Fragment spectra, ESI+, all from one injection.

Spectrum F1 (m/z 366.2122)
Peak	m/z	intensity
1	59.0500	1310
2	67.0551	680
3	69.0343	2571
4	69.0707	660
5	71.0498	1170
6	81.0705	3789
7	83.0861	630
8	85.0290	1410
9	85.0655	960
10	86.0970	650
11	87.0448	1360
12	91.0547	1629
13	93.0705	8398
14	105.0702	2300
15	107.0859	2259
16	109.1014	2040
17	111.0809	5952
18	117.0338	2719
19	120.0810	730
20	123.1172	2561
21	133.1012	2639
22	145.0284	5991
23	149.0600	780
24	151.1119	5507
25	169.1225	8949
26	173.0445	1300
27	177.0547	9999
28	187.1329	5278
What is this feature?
C16H32NO8+; most likely C16H28O8 as [M+NH4]+. No structure assigned. Confidence 0.95. Energy setting: 27.5.

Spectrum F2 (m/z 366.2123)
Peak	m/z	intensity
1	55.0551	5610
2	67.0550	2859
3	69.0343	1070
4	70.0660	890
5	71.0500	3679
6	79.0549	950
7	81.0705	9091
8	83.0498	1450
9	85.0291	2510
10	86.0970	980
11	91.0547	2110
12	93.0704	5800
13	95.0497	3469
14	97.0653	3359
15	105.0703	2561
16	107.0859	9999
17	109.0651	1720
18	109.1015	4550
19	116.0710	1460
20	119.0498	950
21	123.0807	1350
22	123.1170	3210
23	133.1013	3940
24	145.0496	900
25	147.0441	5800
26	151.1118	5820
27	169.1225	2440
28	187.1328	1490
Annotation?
Ion formula C16H32NO8+; adduct and structure open. Confidence 0.99. Energy setting: 27.5.

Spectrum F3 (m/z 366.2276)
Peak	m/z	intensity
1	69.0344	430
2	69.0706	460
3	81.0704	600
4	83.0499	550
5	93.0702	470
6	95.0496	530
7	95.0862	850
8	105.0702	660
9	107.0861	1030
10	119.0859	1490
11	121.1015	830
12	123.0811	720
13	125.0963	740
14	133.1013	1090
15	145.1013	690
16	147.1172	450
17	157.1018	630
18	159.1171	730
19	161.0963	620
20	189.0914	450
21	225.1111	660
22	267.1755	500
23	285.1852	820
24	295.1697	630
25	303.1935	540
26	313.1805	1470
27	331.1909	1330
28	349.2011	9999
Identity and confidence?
C20H32NO5+; most likely C20H28O5 as [M+NH4]+. No structure assigned. Confidence 0.99. Energy setting: 27.5.

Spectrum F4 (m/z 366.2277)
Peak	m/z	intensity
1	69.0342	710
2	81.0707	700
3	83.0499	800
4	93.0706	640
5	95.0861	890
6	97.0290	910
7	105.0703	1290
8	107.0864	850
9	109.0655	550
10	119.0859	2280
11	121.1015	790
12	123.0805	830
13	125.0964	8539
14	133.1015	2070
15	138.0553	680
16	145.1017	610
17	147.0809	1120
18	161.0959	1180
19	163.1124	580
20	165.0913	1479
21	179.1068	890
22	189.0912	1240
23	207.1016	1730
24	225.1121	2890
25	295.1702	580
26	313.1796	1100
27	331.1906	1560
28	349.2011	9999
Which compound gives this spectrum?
Main product ions: 349.2011 C20H29O5+, 125.0964 C8H13O+. C20H32NO5+; most likely C20H28O5 as [M+NH4]+. No structure assigned. Confidence 0.99. Energy setting: 27.5.

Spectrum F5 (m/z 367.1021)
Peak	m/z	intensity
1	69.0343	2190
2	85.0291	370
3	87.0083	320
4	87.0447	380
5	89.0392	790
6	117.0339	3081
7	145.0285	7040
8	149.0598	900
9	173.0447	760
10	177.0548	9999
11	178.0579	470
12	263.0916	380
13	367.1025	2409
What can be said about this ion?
Peaks explained: 177.0548 C10H9O3+, 145.0285 C9H5O2+, 117.0339 C8H5O+, 69.0343 C4H5O+. Ion formula C17H19O9+; adduct and structure open. Confidence 0.98. Energy setting: 27.5.

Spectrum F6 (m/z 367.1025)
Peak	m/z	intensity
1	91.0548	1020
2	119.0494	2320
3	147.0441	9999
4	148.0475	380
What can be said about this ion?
Best ion formula, uncertain: C17H19O9+. Confidence 0.85. Energy setting: 27.5.

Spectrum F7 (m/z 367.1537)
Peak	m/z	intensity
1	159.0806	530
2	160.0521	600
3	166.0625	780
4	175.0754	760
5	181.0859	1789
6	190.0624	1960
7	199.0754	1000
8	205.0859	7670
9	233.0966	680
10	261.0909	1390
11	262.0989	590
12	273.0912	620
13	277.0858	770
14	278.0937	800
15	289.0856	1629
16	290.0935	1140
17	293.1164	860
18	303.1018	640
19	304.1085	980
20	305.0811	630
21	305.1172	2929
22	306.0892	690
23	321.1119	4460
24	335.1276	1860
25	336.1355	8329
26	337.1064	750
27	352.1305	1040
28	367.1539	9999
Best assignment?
Ion formula C22H23O5+; adduct and structure open. Confidence 1.00. Energy setting: 27.5.

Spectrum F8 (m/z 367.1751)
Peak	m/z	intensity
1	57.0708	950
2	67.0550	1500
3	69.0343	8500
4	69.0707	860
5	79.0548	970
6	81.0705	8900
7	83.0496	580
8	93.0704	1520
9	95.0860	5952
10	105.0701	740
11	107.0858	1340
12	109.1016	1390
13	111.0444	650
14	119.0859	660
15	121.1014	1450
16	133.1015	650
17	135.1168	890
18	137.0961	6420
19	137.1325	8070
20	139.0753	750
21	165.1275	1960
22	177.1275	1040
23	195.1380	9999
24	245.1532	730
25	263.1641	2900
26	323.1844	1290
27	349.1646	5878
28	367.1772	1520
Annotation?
Ion formula C19H27O7+; adduct and structure open. Confidence 0.98. Energy setting: 27.5.

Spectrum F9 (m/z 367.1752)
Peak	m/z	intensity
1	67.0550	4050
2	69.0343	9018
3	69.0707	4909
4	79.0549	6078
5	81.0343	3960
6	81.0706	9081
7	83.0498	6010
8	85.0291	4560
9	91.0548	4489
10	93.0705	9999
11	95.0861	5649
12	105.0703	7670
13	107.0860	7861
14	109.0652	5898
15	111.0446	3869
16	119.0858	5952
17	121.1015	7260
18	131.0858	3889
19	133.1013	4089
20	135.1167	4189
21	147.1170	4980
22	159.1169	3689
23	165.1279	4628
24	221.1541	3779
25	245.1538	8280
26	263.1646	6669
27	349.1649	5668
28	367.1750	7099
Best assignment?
Main product ions: 245.1538 C16H21O2+, 107.0860 C8H11+, 105.0703 C8H9+, 93.0705 C7H9+, 81.0706 C6H9+, 69.0343 C4H5O+. Ion formula C19H27O7+; adduct and structure open. Confidence 0.99. Energy setting: 27.5.

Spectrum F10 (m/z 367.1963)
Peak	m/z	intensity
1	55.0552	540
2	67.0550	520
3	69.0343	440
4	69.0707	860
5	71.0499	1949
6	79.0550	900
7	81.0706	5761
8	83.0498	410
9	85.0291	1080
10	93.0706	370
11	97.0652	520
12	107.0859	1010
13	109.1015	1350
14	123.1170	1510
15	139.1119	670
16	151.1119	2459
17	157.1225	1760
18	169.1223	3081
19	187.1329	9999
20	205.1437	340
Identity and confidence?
Assigned ions: 187.1329 C10H19O3+, 169.1223 C10H17O2+, 81.0706 C6H9+. C16H31O9+; most likely C16H30O9 as [M+H]+. No structure assigned. Confidence 0.97. Energy setting: 27.5.

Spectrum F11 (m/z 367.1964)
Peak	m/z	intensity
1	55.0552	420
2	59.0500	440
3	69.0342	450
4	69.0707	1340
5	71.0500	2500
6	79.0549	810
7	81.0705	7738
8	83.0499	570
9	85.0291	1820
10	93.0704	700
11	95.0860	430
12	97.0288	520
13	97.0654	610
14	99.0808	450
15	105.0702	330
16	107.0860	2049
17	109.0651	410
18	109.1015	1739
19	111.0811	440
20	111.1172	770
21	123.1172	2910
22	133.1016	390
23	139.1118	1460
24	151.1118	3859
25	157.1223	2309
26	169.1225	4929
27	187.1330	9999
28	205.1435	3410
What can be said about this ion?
C16H31O9+; most likely C16H30O9 as [M+H]+. No structure assigned. Confidence 0.97. Energy setting: 27.5.

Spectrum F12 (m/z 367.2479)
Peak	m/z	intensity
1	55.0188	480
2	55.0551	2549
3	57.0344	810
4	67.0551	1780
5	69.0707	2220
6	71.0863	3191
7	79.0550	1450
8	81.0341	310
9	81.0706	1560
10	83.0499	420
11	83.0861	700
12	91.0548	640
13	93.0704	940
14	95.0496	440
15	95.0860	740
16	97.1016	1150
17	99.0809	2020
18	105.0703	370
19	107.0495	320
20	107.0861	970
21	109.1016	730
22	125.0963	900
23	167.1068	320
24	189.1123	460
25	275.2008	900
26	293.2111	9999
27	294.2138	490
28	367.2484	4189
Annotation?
Ion formula C21H35O5+; adduct and structure open. Confidence 0.96. Energy setting: 27.5.

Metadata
Study organism: Solidago canadensis
Acquired on: Q Exactive
Data set: Reference metabolome of Solidago canadensis, several tissues, redundant spectra removed
